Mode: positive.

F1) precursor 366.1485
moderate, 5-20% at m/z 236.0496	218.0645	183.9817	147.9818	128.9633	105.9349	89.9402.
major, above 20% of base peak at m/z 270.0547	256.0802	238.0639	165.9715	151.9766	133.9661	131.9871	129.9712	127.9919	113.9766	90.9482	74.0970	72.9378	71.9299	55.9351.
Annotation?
Not annotated. Elutes at 11.0 min.

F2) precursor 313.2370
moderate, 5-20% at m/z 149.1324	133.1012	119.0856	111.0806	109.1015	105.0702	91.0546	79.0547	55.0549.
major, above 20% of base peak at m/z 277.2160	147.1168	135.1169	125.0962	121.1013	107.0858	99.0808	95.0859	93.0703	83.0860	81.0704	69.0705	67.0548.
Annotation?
The ion is C18H33O4+. Confidence 1.00. Elutes at 10.9 min.
Annotated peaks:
- 55.0549 = C4H7+
- 67.0548 = C5H7+
- 69.0705 = C5H9+
- 79.0547 = C6H7+
- 81.0704 = C6H9+
- 83.0860 = C6H11+
- 91.0546 = C7H7+
- 93.0703 = C7H9+
- 95.0859 = C7H11+
- 99.0808 = C6H11O+
- 105.0702 = C8H9+
- 107.0858 = C8H11+
- 109.1015 = C8H13+
- 111.0806 = C7H11O+
- 119.0856 = C9H11+
- 121.1013 = C9H13+
- 125.0962 = C8H13O+
- 133.1012 = C10H13+
- 135.1169 = C10H15+
- 147.1168 = C11H15+
- 149.1324 = C11H17+
- 277.2160 = C18H29O2+

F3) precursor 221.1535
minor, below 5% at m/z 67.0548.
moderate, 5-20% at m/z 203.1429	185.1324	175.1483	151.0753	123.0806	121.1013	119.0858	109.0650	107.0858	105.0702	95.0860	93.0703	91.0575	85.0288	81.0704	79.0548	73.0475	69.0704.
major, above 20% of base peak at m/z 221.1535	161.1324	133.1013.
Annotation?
The ion is C14H21O2+. Confidence 1.00. Elutes at 11.0 min.
Annotated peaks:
- 67.0548 = C5H7+
- 69.0704 = C5H9+
- 79.0548 = C6H7+
- 81.0704 = C6H9+
- 85.0288 = C4H5O2+
- 93.0703 = C7H9+
- 95.0860 = C7H11+
- 105.0702 = C8H9+
- 107.0858 = C8H11+
- 109.0650 = C7H9O+
- 119.0858 = C9H11+
- 121.1013 = C9H13+
- 123.0806 = C8H11O+
- 133.1013 = C10H13+
- 151.0753 = C9H11O2+
- 161.1324 = C12H17+
- 175.1483 = C13H19+
- 185.1324 = C14H17+
- 203.1429 = C14H19O+
- 221.1535 = precursor

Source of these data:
Organism: Phormidium molle SAG 26.99
Mass spectrometer: Q Exactive HF
Method: C18 reverse phase, positive ESI, Q Exactive HF
Extract: solid-phase extraction of supernatant
Material: culture supernatant (SPE)
Study: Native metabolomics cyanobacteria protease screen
